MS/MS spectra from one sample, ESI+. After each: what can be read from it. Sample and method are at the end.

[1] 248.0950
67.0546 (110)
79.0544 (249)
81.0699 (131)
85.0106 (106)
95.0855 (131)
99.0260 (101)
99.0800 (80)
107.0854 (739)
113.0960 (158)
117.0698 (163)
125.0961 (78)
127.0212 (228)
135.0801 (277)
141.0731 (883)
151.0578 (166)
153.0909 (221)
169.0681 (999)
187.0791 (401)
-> The ion is C10H18NO4S+. (p = 0.98). RT = 115 s.
Fragment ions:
  67.0546: C5H7+
  79.0544: C6H7+
  81.0699: C6H9+
  85.0106: C4H5S+
  95.0855: C7H11+
  99.0260: C5H7S+
  99.0800: C6H11O+
  107.0854: C8H11+
  113.0960: C7H13O+
  117.0698: C9H9+
  127.0212: C6H7OS+
  135.0801: C9H11O+
  141.0731: C8H13S+
  151.0578: C9H11S+ loss of CH7NO4
  153.0909: C9H13O2+ loss of CH5NO2S
  169.0681: C9H13OS+ loss of CH5NO3
  187.0791: C9H15O2S+ loss of CH3NO2

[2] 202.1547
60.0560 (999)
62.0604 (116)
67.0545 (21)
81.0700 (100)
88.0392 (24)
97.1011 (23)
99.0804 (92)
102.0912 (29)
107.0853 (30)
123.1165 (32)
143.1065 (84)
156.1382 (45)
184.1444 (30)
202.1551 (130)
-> The ion is C9H20N3O2+. (p = 0.99). RT = 116 s.
Fragment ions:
  81.0700: C6H9+
  99.0804: C6H11O+
  143.1065: C8H15O2+ loss of CH5N3
  202.1551: precursor

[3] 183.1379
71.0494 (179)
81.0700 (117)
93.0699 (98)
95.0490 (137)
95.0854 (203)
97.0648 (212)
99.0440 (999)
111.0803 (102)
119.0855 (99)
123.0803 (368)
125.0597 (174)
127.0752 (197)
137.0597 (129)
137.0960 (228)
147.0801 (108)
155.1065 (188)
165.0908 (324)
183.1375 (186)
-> The ion is C11H19O2+. (p = 1.00). RT = 117 s.
Fragment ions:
  71.0494: C4H7O+
  81.0700: C6H9+
  93.0699: C7H9+ loss of C4H10O2
  95.0490: C6H7O+ loss of C5H12O
  95.0854: C7H11+ loss of C4H8O2
  97.0648: C6H9O+ loss of C5H10O
  99.0440: C5H7O2+ loss of C6H12
  111.0803: C7H11O+ loss of C4H8O
  119.0855: C9H11+ loss of C2H8O2
  123.0803: C8H11O+ loss of C3H8O
  125.0597: C7H9O2+ loss of C4H10
  127.0752: C7H11O2+ loss of C4H8
  137.0960: C9H13O+ loss of C2H6O
  155.1065: C9H15O2+ loss of C2H4
  183.1375: precursor

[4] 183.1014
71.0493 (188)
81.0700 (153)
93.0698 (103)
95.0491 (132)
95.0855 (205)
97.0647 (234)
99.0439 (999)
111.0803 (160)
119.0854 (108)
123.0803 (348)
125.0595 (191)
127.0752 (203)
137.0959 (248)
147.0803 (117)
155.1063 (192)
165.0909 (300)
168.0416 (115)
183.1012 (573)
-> The ion is C10H15O3+. (p = 0.97). RT = 118 s.
Fragment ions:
  71.0493: C4H7O+
  81.0700: C6H9+
  93.0698: C7H9+ loss of C3H6O3
  95.0491: C6H7O+ loss of C4H8O2
  95.0855: C7H11+ loss of C3H4O3
  97.0647: C6H9O+ loss of C4H6O2
  99.0439: C5H7O2+ loss of C5H8O
  111.0803: C7H11O+ loss of C3H4O2
  119.0854: C9H11+ loss of CH2O2 + H2O
  123.0803: C8H11O+ loss of C2H4O2
  125.0595: C7H9O2+ loss of C3H6O
  127.0752: C7H11O2+ loss of C3H4O
  137.0959: C9H13O+ loss of CH2O2
  147.0803: C10H11O+ loss of 2 H2O
  155.1063: C9H15O2+ loss of CO
  165.0909: C10H13O2+ loss of H2O
  183.1012: precursor

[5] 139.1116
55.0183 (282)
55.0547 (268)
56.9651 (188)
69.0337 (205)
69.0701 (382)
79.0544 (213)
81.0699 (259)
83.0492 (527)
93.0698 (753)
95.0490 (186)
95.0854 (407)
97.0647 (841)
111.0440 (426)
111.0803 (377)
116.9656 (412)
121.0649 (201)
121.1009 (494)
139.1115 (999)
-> The ion is C9H15O+. (p = 1.00). RT = 119 s.
Fragment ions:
  55.0183: C3H3O+ loss of C6H12
  55.0547: C4H7+ loss of C5H8O
  69.0337: C4H5O+ loss of C5H10
  69.0701: C5H9+ loss of C4H6O
  79.0544: C6H7+ loss of C3H8O
  81.0699: C6H9+ loss of C3H6O
  83.0492: C5H7O+ loss of C4H8
  93.0698: C7H9+ loss of C2H6O
  95.0490: C6H7O+ loss of C3H8
  95.0854: C7H11+ loss of C2H4O
  97.0647: C6H9O+ loss of C3H6
  111.0803: C7H11O+ loss of C2H4
  121.1009: C9H13+ loss of H2O
  139.1115: precursor

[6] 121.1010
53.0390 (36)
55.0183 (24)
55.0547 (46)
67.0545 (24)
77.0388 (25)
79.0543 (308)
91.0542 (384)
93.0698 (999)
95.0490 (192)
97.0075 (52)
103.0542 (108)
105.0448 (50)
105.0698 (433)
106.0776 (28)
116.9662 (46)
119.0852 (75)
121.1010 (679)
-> The ion is C9H13+. (p = 1.00). RT = 119 s.
Fragment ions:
  55.0547: C4H7+ loss of C5H6
  79.0543: C6H7+ loss of C3H6
  91.0542: C7H7+ loss of C2H6
  93.0698: C7H9+ loss of C2H4
  105.0698: C8H9+ loss of CH4
  121.1010: precursor
Chance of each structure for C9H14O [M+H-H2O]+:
  2-methylocta-3,5,7-trien-2-ol, C=CC=CC=CC(C)(C)O (0.06)
  nona-3,5,7-trien-2-ol, CC=CC=CC=CC(C)O (0.06)
  2,6-dimethylhept-5-en-3-yn-2-ol, CC(C)=CC#CC(C)(C)O (0.04)
  none of these (0.84)

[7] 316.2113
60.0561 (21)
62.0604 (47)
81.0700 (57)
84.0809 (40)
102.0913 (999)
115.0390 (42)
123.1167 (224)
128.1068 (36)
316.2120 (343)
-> C16H30NO5+; most likely C16H29NO5 as [M+H]+. No structure assigned. Class: Fatty Acyls. (p = 0.91). RT = 119 s.
Fragment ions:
  62.0604: C2H8NO+
  81.0700: C6H9+
  102.0913: C5H12NO+
  115.0390: C5H7O3+
  123.1167: C9H15+
  316.2120: precursor
Chance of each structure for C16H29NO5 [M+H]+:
  COC(=O)CCC(=O)OCCN1C(C)(C)CC(O)CC1(C)C (0.11)
  CC1(C)CC(OC(=O)CCCC(=O)O)CC(C)(C)N1CCO (in silico) (0.03)
  COC(=O)CCC(=O)OC1CC(C)(C)N(CCO)C(C)(C)C1 (in silico) (0.03)
  none of these (0.83)

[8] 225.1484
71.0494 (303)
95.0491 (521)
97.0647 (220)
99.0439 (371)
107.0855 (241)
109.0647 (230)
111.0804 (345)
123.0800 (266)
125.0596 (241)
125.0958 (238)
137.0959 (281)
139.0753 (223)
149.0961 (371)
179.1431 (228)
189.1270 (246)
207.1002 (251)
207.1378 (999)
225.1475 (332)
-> C13H21O3+; most likely C13H20O3 as [M+H]+. No structure assigned. (p = 0.88). RT = 121 s.
Fragment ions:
  71.0494: C4H7O+
  95.0491: C6H7O+
  97.0647: C6H9O+
  99.0439: C5H7O2+
  107.0855: C8H11+
  109.0647: C7H9O+
  111.0804: C7H11O+
  123.0800: C8H11O+
  125.0596: C7H9O2+
  137.0959: C9H13O+ loss of C4H8O2
  139.0753: C8H11O2+ loss of C5H10O
  149.0961: C10H13O+ loss of C3H8O2
  179.1431: C12H19O+ loss of CH2O2
  189.1270: C13H17O+ loss of 2 H2O
  207.1378: C13H19O2+ loss of H2O
  225.1475: precursor

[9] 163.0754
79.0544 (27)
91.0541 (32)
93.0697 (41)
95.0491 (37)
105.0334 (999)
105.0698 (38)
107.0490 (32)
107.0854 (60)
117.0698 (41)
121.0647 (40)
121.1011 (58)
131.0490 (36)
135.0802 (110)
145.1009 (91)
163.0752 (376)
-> The ion is C10H11O2+. (p = 1.00). RT = 123 s.
Fragment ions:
  93.0697: C7H9+ loss of C3H2O2
  105.0334: C7H5O+ loss of C3H6O
  107.0854: C8H11+ loss of C2O2
  117.0698: C9H9+ loss of CH2O2
  121.0647: C8H9O+ loss of C2H2O
  135.0802: C9H11O+ loss of CO
  163.0752: precursor

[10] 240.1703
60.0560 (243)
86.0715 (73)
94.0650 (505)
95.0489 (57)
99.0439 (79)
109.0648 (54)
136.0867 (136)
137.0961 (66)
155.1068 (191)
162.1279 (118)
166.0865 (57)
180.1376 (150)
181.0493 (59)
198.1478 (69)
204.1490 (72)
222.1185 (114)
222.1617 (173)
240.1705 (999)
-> The ion is C12H22N3O2+. (p = 0.97). RT = 125 s.
Fragment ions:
  86.0715: C3H8N3+
  94.0650: C6H8N+
  95.0489: C6H7O+
  99.0439: C5H7O2+
  109.0648: C7H9O+
  136.0867: C7H10N3+
  137.0961: C9H13O+
  155.1068: C9H15O2+ loss of C3H7N3
  162.1279: C11H16N+ loss of CH6N2O2
  166.0865: C9H12NO2+ loss of C3H10N2
  180.1376: C11H18NO+ loss of CH4N2O
  198.1478: C11H20NO2+ loss of CH2N2
  204.1490: C12H18N3+ loss of 2 H2O
  240.1705: precursor

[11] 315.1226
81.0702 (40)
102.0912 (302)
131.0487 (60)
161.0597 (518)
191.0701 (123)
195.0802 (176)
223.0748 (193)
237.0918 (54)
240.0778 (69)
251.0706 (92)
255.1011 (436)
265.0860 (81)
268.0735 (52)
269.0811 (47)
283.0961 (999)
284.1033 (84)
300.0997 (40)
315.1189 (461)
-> The ion is C18H19O5+. (p = 0.99). RT = 127 s.
Fragment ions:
  81.0702: C6H9+
  131.0487: C9H7O+
  161.0597: C10H9O2+
  191.0701: C11H11O3+
  195.0802: C14H11O+
  223.0748: C15H11O2+ loss of C3H8O3
  251.0706: C16H11O3+ loss of C2H8O2
  255.1011: C16H15O3+ loss of C2H4O2
  265.0860: C17H13O3+ loss of CH6O2
  269.0811: C16H13O4+ loss of C2H6O
  283.0961: C17H15O4+ loss of CH4O
  315.1189: precursor

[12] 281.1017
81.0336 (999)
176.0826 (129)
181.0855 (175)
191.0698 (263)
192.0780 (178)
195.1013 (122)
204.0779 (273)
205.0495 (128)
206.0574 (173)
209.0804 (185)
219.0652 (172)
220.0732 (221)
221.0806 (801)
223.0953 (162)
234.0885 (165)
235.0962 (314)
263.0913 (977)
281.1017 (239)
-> The ion is C14H17O6+. (p = 0.99). RT = 129 s.
Fragment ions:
  81.0336: C5H5O+
  176.0826: C11H12O2+•
  181.0855: C10H13O3+
  191.0698: C11H11O3+ loss of C3H6O3
  192.0780: C11H12O3+•
  195.1013: C11H15O3+ loss of C3H2O3
  204.0779: C12H12O3+•
  205.0495: C11H9O4+ loss of C3H8O2
  206.0574: C11H10O4+•
  209.0804: C11H13O4+ loss of C3H4O2
  219.0652: C12H11O4+ loss of C2H6O2
  220.0732: C12H12O4+•
  221.0806: C12H13O4+ loss of C2H4O2
  234.0885: C13H14O4+•
  235.0962: C13H15O4+ loss of CH2O2
  263.0913: C14H15O5+ loss of H2O
  281.1017: precursor

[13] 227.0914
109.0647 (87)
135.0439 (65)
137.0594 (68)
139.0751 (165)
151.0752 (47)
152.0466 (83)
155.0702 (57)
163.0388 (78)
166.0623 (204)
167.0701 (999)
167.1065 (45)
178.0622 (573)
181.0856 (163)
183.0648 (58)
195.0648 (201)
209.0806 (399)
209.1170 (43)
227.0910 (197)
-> The ion is C11H15O5+. (p = 1.00). RT = 129 s.
Fragment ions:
  109.0647: C7H9O+
  135.0439: C8H7O2+ loss of C3H8O3
  137.0594: C8H9O2+ loss of C3H6O3
  139.0751: C8H11O2+ loss of C3H4O3
  151.0752: C9H11O2+ loss of C2H4O3
  155.0702: C8H11O3+ loss of C3H4O2
  163.0388: C9H7O3+ loss of C2H8O2
  166.0623: C9H10O3+•
  167.0701: C9H11O3+ loss of C2H4O2
  178.0622: C10H10O3+•
  181.0856: C10H13O3+ loss of CH2O2
  183.0648: C9H11O4+ loss of C2H4O
  195.0648: C10H11O4+ loss of CH4O
  209.0806: C11H13O4+ loss of H2O
  227.0910: precursor

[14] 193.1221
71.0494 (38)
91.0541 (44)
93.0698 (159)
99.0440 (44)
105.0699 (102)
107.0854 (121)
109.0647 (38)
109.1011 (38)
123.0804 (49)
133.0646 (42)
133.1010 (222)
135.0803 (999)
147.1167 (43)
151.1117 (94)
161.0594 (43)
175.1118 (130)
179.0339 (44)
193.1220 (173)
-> The ion is C12H17O2+. (p = 1.00). RT = 129 s.
Fragment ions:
  91.0541: C7H7+
  93.0698: C7H9+
  99.0440: C5H7O2+ loss of C7H10
  105.0699: C8H9+ loss of C4H8O2
  107.0854: C8H11+ loss of C4H6O2
  123.0804: C8H11O+ loss of C4H6O
  133.0646: C9H9O+ loss of C3H8O
  133.1010: C10H13+ loss of C2H4O2
  135.0803: C9H11O+ loss of C3H6O
  147.1167: C11H15+ loss of CH2O2
  151.1117: C10H15O+ loss of C2H2O
  175.1118: C12H15O+ loss of H2O
  193.1220: precursor

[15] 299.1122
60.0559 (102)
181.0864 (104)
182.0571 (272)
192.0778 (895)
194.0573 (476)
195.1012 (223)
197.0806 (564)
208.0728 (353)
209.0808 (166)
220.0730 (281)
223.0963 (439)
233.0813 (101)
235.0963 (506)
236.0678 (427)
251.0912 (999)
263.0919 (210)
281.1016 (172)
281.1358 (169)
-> The ion is C14H19O7+. (p = 0.99). RT = 130 s.
Fragment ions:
  181.0864: C10H13O3+
  182.0571: C9H10O4+•
  192.0778: C11H12O3+•
  194.0573: C10H10O4+•
  195.1012: C11H15O3+
  197.0806: C10H13O4+
  208.0728: C11H12O4+•
  209.0808: C11H13O4+ loss of C3H6O3
  220.0730: C12H12O4+•
  223.0963: C12H15O4+ loss of C2H4O3
  233.0813: C13H13O4+ loss of CH6O3
  235.0963: C13H15O4+ loss of CH2O2 + H2O
  236.0678: C12H12O5+•
  251.0912: C13H15O5+ loss of CH4O2
  263.0919: C14H15O5+ loss of 2 H2O
  281.1016: C14H17O6+ loss of H2O

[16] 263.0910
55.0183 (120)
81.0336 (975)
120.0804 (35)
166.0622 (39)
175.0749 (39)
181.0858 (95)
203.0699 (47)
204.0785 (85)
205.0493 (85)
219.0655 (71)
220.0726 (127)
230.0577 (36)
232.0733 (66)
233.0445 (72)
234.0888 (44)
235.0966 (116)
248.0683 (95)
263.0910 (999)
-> The ion is C14H15O5+. (p = 0.99). RT = 131 s.
Fragment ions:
  55.0183: C3H3O+
  81.0336: C5H5O+
  175.0749: C11H11O2+ loss of C3H4O3
  181.0858: C10H13O3+ loss of C4H2O2
  203.0699: C12H11O3+ loss of C2H4O2
  205.0493: C11H9O4+ loss of C3H6O
  219.0655: C12H11O4+ loss of C2H4O
  220.0726: C12H12O4+•
  233.0445: C12H9O5+ loss of C2H6
  235.0966: C13H15O4+ loss of CO
  263.0910: precursor

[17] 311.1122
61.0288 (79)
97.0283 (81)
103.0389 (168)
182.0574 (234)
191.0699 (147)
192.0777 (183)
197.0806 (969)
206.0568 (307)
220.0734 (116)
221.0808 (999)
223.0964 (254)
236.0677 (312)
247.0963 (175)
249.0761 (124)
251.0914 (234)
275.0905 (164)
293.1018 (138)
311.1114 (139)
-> The ion is C15H19O7+. (p = 0.99). RT = 131 s.
Fragment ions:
  61.0288: C2H5O2+
  97.0283: C5H5O2+
  103.0389: C4H7O3+
  182.0574: C9H10O4+•
  191.0699: C11H11O3+
  192.0777: C11H12O3+•
  197.0806: C10H13O4+
  206.0568: C11H10O4+•
  220.0734: C12H12O4+•
  221.0808: C12H13O4+ loss of C3H6O3
  223.0964: C12H15O4+ loss of C3H4O3
  236.0677: C12H12O5+•
  247.0963: C14H15O4+ loss of CH2O2 + H2O
  249.0761: C13H13O5+ loss of C2H6O2
  251.0914: C13H15O5+ loss of C2H4O2
  275.0905: C15H15O5+ loss of 2 H2O
  293.1018: C15H17O6+ loss of H2O
  311.1114: precursor

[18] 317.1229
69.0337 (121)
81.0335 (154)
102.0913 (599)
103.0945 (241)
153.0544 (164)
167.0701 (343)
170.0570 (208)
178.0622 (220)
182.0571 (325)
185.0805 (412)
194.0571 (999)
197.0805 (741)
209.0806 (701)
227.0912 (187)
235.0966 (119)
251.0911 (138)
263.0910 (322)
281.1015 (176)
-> C14H21O8+; most likely C14H20O8 as [M+H]+. No structure assigned. (p = 0.96). RT = 131 s.
Fragment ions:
  69.0337: C4H5O+
  81.0335: C5H5O+
  153.0544: C8H9O3+
  167.0701: C9H11O3+
  170.0570: C8H10O4+•
  178.0622: C10H10O3+•
  182.0571: C9H10O4+•
  185.0805: C9H13O4+
  194.0571: C10H10O4+•
  197.0805: C10H13O4+
  209.0806: C11H13O4+
  227.0912: C11H15O5+ loss of C3H6O3
  235.0966: C13H15O4+ loss of CH6O4
  251.0911: C13H15O5+ loss of CH6O3
  263.0910: C14H15O5+ loss of 3 H2O
  281.1015: C14H17O6+ loss of 2 H2O

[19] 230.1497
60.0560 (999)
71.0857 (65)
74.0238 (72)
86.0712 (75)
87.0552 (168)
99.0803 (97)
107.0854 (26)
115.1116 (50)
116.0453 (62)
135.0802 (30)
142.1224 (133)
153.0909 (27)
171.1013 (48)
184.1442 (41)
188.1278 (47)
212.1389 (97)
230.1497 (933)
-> C10H20N3O3+; most likely C10H19N3O3 as [M+H]+. No structure assigned. Class: Carboxylic acids and derivatives. (p = 0.97). RT = 132 s.
Fragment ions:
  71.0857: C5H11+
  74.0238: C2H4NO2+
  86.0712: C3H8N3+
  87.0552: C3H7N2O+
  99.0803: C6H11O+
  115.1116: C7H15O+
  116.0453: C3H6N3O2+
  142.1224: C8H16NO+ loss of C2H4N2O2
  171.1013: C9H15O3+ loss of CH5N3
  184.1442: C9H18N3O+ loss of CH2O2
  188.1278: C9H18NO3+ loss of CH2N2
  212.1389: C10H18N3O2+ loss of H2O
  230.1497: precursor
Chance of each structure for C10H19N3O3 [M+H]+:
  CCCCCC(=O)CC(N=C(N)N)C(=O)O (in silico) (0.16)
  none of these (0.84)

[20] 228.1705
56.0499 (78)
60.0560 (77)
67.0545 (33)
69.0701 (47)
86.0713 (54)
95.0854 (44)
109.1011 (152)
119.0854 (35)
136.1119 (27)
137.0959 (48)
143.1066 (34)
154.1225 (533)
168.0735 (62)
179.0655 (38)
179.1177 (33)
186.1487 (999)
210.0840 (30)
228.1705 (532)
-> The ion is C11H22N3O2+. (p = 0.99). RT = 132 s.
Fragment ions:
  56.0499: C3H6N+
  69.0701: C5H9+
  86.0713: C3H8N3+
  95.0854: C7H11+
  109.1011: C8H13+
  137.0959: C9H13O+ loss of C2H9N3O
  154.1225: C9H16NO+ loss of C2H6N2O
  186.1487: C10H20NO2+ loss of CH2N2
  228.1705: precursor

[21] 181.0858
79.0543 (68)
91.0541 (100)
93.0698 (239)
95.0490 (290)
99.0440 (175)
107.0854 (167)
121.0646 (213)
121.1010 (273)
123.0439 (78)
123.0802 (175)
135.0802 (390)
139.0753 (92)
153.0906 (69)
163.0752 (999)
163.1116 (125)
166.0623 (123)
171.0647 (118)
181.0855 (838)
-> The ion is C10H13O3+. (p = 1.00). RT = 133 s.
Fragment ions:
  79.0543: C6H7+
  91.0541: C7H7+ loss of C3H6O3
  93.0698: C7H9+ loss of C3H4O3
  95.0490: C6H7O+ loss of C4H6O2
  99.0440: C5H7O2+ loss of C5H6O
  107.0854: C8H11+ loss of C2H2O3
  121.0646: C8H9O+ loss of C2H4O2
  123.0439: C7H7O2+ loss of C3H6O
  123.0802: C8H11O+ loss of C2H2O2
  135.0802: C9H11O+ loss of CH2O2
  139.0753: C8H11O2+ loss of C2H2O
  153.0906: C9H13O2+ loss of CO
  163.0752: C10H11O2+ loss of H2O
  166.0623: C9H10O3+•
  181.0855: precursor

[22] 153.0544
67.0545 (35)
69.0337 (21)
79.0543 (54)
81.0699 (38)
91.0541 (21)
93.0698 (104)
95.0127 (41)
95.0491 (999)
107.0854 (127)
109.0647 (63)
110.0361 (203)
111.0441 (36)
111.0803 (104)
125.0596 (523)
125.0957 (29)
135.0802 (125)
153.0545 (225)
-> The ion is C8H9O3+. Possibly formed in the source. (p = 1.00) Co-elutes with scan 18, which gives this ion as a fragment: possibly formed in the source. RT = 134 s.
Fragment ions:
  79.0543: C6H7+ loss of C2H2O3
  95.0127: C5H3O2+ loss of C3H6O
  95.0491: C6H7O+ loss of C2H2O2
  109.0647: C7H9O+ loss of CO2
  110.0361: C6H6O2+•
  125.0596: C7H9O2+ loss of CO
  153.0545: precursor

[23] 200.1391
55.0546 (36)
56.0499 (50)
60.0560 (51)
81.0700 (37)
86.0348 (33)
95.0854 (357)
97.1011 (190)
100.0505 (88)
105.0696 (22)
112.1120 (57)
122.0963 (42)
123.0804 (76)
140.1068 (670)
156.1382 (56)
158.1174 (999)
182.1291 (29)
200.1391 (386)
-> The ion is C9H18N3O2+. (p = 0.99). RT = 134 s.
Fragment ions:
  56.0499: C3H6N+
  95.0854: C7H11+
  97.1011: C7H13+
  100.0505: C3H6N3O+
  112.1120: C7H14N+ loss of C2H4N2O2
  122.0963: C8H12N+ loss of CH6N2O2
  123.0804: C8H11O+ loss of CH7N3O
  140.1068: C8H14NO+ loss of CH4N2O
  158.1174: C8H16NO2+ loss of CH2N2
  200.1391: precursor

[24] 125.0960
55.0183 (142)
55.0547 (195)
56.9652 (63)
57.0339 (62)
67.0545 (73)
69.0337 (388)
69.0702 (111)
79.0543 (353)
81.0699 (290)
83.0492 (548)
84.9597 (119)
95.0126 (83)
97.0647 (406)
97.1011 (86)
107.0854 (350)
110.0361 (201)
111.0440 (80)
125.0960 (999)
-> The ion is C8H13O+. (p = 1.00). RT = 135 s.
Fragment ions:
  55.0183: C3H3O+ loss of C5H10
  55.0547: C4H7+ loss of C4H6O
  57.0339: C3H5O+ loss of C5H8
  67.0545: C5H7+ loss of C3H6O
  69.0337: C4H5O+ loss of C4H8
  69.0702: C5H9+ loss of C3H4O
  79.0543: C6H7+ loss of C2H6O
  81.0699: C6H9+ loss of C2H4O
  83.0492: C5H7O+ loss of C3H6
  97.0647: C6H9O+ loss of C2H4
  97.1011: C7H13+ loss of CO
  107.0854: C8H11+ loss of H2O

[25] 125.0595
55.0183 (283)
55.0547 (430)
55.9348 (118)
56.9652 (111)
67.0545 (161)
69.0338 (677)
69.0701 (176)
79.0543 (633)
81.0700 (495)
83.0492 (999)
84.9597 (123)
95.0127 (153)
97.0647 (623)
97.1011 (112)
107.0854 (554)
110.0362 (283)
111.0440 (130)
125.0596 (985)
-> The ion is C7H9O2+. (p = 1.00) May be an in-source fragment of scan 22. RT = 135 s.
Fragment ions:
  55.0183: C3H3O+ loss of C4H6O
  55.0547: C4H7+ loss of C3H2O2
  67.0545: C5H7+ loss of C2H2O2
  69.0338: C4H5O+ loss of C3H4O
  69.0701: C5H9+ loss of C2O2
  79.0543: C6H7+ loss of CH2O2
  81.0700: C6H9+ loss of CO2
  83.0492: C5H7O+ loss of C2H2O
  95.0127: C5H3O2+ loss of C2H6
  97.0647: C6H9O+ loss of CO
  110.0362: C6H6O2+•
  111.0440: C6H7O2+ loss of CH2
  125.0596: precursor

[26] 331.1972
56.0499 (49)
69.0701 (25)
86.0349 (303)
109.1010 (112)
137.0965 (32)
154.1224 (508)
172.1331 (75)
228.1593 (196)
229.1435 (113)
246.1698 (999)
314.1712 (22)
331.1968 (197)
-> C14H27N4O5+; most likely C14H26N4O5 as [M+H]+. No structure assigned. (p = 0.72). RT = 136 s.
Fragment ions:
  56.0499: C3H6N+
  109.1010: C8H13+
  154.1224: C9H16NO+
  172.1331: C9H18NO2+
  228.1593: C12H22NO3+
  229.1435: C12H21O4+
  246.1698: C12H24NO4+ loss of C2H3N3O
  331.1968: precursor

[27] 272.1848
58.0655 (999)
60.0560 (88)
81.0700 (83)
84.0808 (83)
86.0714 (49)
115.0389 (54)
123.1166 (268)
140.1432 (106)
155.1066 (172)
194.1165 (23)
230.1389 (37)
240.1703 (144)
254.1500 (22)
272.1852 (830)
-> C14H26NO4+; most likely C14H25NO4 as [M+H]+. No structure assigned. (p = 0.94). RT = 136 s.
Fragment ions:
  58.0655: C3H8N+
  81.0700: C6H9+
  84.0808: C5H10N+
  115.0389: C5H7O3+
  123.1166: C9H15+
  140.1432: C9H18N+
  155.1066: C9H15O2+
  272.1852: precursor
Chance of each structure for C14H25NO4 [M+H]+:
  COC(=O)CCC(=O)OC1CC(C)(C)NC(C)(C)C1 (0.25)
  CC1(C)CC(OC(=O)CCCC(=O)O)CC(C)(C)N1 (0.23)
  CC(CC(=O)OC1CC(C)(C)NC(C)(C)C1)C(=O)O (0.04)
  none of these (0.48)

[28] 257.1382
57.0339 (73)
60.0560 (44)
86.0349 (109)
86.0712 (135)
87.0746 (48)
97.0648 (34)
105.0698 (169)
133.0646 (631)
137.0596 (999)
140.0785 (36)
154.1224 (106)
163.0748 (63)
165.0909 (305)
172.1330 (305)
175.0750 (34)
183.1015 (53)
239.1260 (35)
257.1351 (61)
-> C13H21O5+; most likely C13H20O5 as [M+H]+. No structure assigned. (p = 0.98). RT = 136 s.
Fragment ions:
  57.0339: C3H5O+
  105.0698: C8H9+
  133.0646: C9H9O+
  137.0596: C8H9O2+
  163.0748: C10H11O2+ loss of C3H10O3
  165.0909: C10H13O2+ loss of C3H8O3
  183.1015: C10H15O3+ loss of C3H6O2
  257.1351: precursor
Chance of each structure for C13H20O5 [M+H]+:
  2-[4-(3-Hydroxypropyl)-2-methoxyphenoxy]-1,3-propanediol, COc1cc(CCCO)ccc1OC(CO)CO (0.49)
  none of these (0.51)

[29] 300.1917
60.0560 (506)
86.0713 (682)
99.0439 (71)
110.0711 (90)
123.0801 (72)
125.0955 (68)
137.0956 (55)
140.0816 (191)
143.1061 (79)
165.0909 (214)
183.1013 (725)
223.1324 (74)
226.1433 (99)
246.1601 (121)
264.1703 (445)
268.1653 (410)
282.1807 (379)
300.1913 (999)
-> Best ion formula, uncertain: C14H26N3O4+. (p = 0.51). RT = 137 s.
Fragment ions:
  86.0713: C3H8N3+
  99.0439: C5H7O2+
  110.0711: C5H8N3+
  123.0801: C8H11O+
  137.0956: C9H13O+
  140.0816: C6H10N3O+
  143.1061: C8H15O2+
  165.0909: C10H13O2+
  183.1013: C10H15O3+
  223.1324: C13H19O3+ loss of CH7N3O
  226.1433: C12H20NO3+ loss of C2H6N2O
  246.1601: C14H20N3O+ loss of 3 H2O
  264.1703: C14H22N3O2+ loss of 2 H2O
  268.1653: C13H22N3O3+ loss of CH4O
  282.1807: C14H24N3O3+ loss of H2O
  300.1913: precursor

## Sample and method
Source given for the study: environmental samples
Acquired on: Q Exactive
Method: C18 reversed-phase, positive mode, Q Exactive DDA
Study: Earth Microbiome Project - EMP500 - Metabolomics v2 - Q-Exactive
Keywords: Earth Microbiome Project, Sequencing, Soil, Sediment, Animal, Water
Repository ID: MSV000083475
